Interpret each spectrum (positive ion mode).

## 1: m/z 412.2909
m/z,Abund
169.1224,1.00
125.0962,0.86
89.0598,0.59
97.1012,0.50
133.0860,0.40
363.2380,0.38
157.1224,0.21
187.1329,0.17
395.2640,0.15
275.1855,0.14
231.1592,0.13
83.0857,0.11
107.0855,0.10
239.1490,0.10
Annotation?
Ion C19H42NO8+, likely [M+NH4]+ of C19H38O8; structure open. tR 7.4 min.
Assigned peaks: m/z 83.0857 C6H11+; m/z 89.0598 C4H9O2+; m/z 97.1012 C7H13+; m/z 107.0855 C8H11+; m/z 125.0962 C8H13O+; m/z 133.0860 C6H13O3+; m/z 157.1224 C9H17O2+; m/z 169.1224 C10H17O2+; m/z 187.1329 C10H19O3+; m/z 239.1490 C10H23O6+ (loss of C9H19NO2); m/z 363.2380 C18H35O7+ (loss of CH7NO); m/z 395.2640 C19H39O8+ (loss of NH3)

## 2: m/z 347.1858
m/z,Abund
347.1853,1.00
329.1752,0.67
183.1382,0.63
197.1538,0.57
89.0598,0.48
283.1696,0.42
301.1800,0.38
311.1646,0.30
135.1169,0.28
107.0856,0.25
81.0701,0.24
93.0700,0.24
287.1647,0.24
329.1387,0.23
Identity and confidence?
Composition C20H27O5+; not identified further. tR 7.3 min.
Assigned peaks: m/z 81.0701 C6H9+; m/z 93.0700 C7H9+; m/z 107.0856 C8H11+; m/z 135.1169 C10H15+; m/z 183.1382 C11H19O2+ (loss of C9H8O3); m/z 197.1538 C12H21O2+ (loss of C8H6O3); m/z 283.1696 C19H23O2+ (loss of CH2O2 + H2O); m/z 287.1647 C18H23O3+ (loss of C2H4O2); m/z 301.1800 C19H25O3+ (loss of CH2O2); m/z 311.1646 C20H23O3+ (loss of 2 H2O); m/z 329.1752 C20H25O4+ (loss of H2O); m/z 347.1853 C20H27O5+ (precursor)

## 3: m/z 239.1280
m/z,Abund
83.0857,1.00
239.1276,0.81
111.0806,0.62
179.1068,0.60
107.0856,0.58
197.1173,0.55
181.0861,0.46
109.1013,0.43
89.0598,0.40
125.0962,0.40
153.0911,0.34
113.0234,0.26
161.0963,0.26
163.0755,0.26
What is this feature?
Ion C13H19O4+, likely [M+H]+ of C13H18O4; structure open. Likely class: Benzene and substituted derivatives. tR 7.4 min.
Assigned peaks: m/z 83.0857 C6H11+ (loss of C7H8O4); m/z 89.0598 C4H9O2+ (loss of C9H10O2); m/z 107.0856 C8H11+ (loss of C5H8O4); m/z 109.1013 C8H13+ (loss of C5H6O4); m/z 111.0806 C7H11O+ (loss of C6H8O3); m/z 113.0234 C5H5O3+ (loss of C8H14O); m/z 125.0962 C8H13O+ (loss of C5H6O3); m/z 153.0911 C9H13O2+ (loss of C4H6O2); m/z 161.0963 C11H13O+ (loss of C2H6O3); m/z 163.0755 C10H11O2+ (loss of C3H8O2); m/z 179.1068 C11H15O2+ (loss of C2H4O2); m/z 181.0861 C10H13O3+ (loss of C3H6O); m/z 197.1173 C11H17O3+ (loss of C2H2O); m/z 239.1276 C13H19O4+ (precursor)

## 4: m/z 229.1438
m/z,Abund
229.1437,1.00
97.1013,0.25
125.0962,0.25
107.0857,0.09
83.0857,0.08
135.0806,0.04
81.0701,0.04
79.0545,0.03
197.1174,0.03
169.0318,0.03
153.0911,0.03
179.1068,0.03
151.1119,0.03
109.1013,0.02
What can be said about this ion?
Composition C12H21O4+; not identified further. tR 7.4 min.
Assigned peaks: m/z 79.0545 C6H7+ (loss of C6H14O4); m/z 81.0701 C6H9+ (loss of C6H12O4); m/z 83.0857 C6H11+ (loss of C6H10O4); m/z 97.1013 C7H13+ (loss of C5H8O4); m/z 107.0857 C8H11+ (loss of C4H10O4); m/z 109.1013 C8H13+ (loss of C4H8O4); m/z 125.0962 C8H13O+ (loss of C4H8O3); m/z 135.0806 C9H11O+ (loss of C3H10O3); m/z 151.1119 C10H15O+ (loss of C2H6O3); m/z 153.0911 C9H13O2+ (loss of C3H8O2); m/z 179.1068 C11H15O2+ (loss of CH6O2); m/z 197.1174 C11H17O3+ (loss of CH4O); m/z 229.1437 C12H21O4+ (precursor)

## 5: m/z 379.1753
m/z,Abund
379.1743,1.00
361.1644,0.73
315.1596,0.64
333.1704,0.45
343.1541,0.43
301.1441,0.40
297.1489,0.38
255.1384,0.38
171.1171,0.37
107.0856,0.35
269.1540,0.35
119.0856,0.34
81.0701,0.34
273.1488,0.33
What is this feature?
Ion C20H27O7+, likely [M+H]+ of C20H26O7; structure open. tR 7.0 min.
Assigned peaks: m/z 81.0701 C6H9+; m/z 107.0856 C8H11+; m/z 119.0856 C9H11+; m/z 171.1171 C13H15+; m/z 255.1384 C17H19O2+ (loss of C3H8O5); m/z 269.1540 C18H21O2+ (loss of C2H6O5); m/z 273.1488 C17H21O3+ (loss of C3H6O4); m/z 297.1489 C19H21O3+ (loss of CH6O4); m/z 301.1441 C18H21O4+ (loss of C2H6O3); m/z 315.1596 C19H23O4+ (loss of CH2O2 + H2O); m/z 333.1704 C19H25O5+ (loss of CH2O2); m/z 343.1541 C20H23O5+ (loss of 2 H2O); m/z 361.1644 C20H25O6+ (loss of H2O); m/z 379.1743 C20H27O7+ (precursor)

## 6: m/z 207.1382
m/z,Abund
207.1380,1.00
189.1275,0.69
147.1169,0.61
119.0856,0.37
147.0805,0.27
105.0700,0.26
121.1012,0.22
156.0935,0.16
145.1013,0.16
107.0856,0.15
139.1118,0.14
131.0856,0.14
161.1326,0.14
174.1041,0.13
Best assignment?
Ion C13H19O2+, likely [M+H]+ of C13H18O2; structure open. tR 7.3 min.
Assigned peaks: m/z 105.0700 C8H9+ (loss of C5H10O2); m/z 107.0856 C8H11+ (loss of C5H8O2); m/z 119.0856 C9H11+ (loss of C4H8O2); m/z 121.1012 C9H13+ (loss of C4H6O2); m/z 131.0856 C10H11+ (loss of C3H8O2); m/z 139.1118 C9H15O+ (loss of C4H4O); m/z 145.1013 C11H13+ (loss of C2H6O2); m/z 147.0805 C10H11O+ (loss of C3H8O); m/z 147.1169 C11H15+ (loss of C2H4O2); m/z 156.0935 C12H12+•; m/z 161.1326 C12H17+ (loss of CH2O2); m/z 174.1041 C12H14O+•; m/z 189.1275 C13H17O+ (loss of H2O); m/z 207.1380 C13H19O2+ (precursor)
Structure candidates for C13H18O2 [M+H]+, most likely first: CC1=CCC2(O1)C(C)=CC(=O)CC2(C)C: 0.05; 4-Oxo-b-ionone, CC(=O)C=CC1=C(C)C(=O)CCC1(C)C: 0.05; 3,5,5-trimethyl-4-[(E)-3-oxobut-1-enyl]cyclohex-2-en-1-one, CC(=O)C=CC1C(C)=CC(=O)CC1(C)C: 0.05; C=C1C=CCC(C)(C)C1(O)C=CC(C)=O: 0.03; not listed: 0.82

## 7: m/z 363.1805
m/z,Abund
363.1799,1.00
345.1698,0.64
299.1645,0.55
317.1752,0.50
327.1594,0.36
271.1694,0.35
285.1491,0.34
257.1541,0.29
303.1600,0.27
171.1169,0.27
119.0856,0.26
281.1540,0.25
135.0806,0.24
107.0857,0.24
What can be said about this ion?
Ion C20H27O6+, likely [M+H]+ of C20H26O6; structure open. tR 7.4 min.
Assigned peaks: m/z 107.0857 C8H11+; m/z 119.0856 C9H11+; m/z 135.0806 C9H11O+; m/z 171.1169 C13H15+ (loss of C7H12O6); m/z 257.1541 C17H21O2+ (loss of C3H6O4); m/z 271.1694 C18H23O2+ (loss of C2H4O4); m/z 281.1540 C19H21O2+ (loss of CH6O4); m/z 285.1491 C18H21O3+ (loss of C2H6O3); m/z 299.1645 C19H23O3+ (loss of CH2O2 + H2O); m/z 303.1600 C18H23O4+ (loss of C2H4O2); m/z 317.1752 C19H25O4+ (loss of CH2O2); m/z 327.1594 C20H23O4+ (loss of 2 H2O); m/z 345.1698 C20H25O5+ (loss of H2O); m/z 363.1799 C20H27O6+ (precursor)

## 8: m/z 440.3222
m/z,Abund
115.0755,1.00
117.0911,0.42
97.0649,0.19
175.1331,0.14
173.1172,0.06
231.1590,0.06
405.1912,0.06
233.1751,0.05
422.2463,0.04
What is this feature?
Ion C21H46NO8+, likely [M+NH4]+ of C21H42O8; structure open. Likely class: Organooxygen compounds. tR 7.3 min.
Assigned peaks: m/z 97.0649 C6H9O+; m/z 115.0755 C6H11O2+; m/z 117.0911 C6H13O2+; m/z 173.1172 C9H17O3+; m/z 175.1331 C9H19O3+; m/z 231.1590 C12H23O4+; m/z 233.1751 C12H25O4+

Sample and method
Source given for the study: environmental samples
MS platform: Q Exactive
Material: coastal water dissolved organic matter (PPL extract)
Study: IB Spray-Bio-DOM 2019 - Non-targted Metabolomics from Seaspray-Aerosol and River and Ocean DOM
Tags: Sea Spray, Aerosol, DOM, Xenobiotics, Non-Targetd Metabolomics
MassIVE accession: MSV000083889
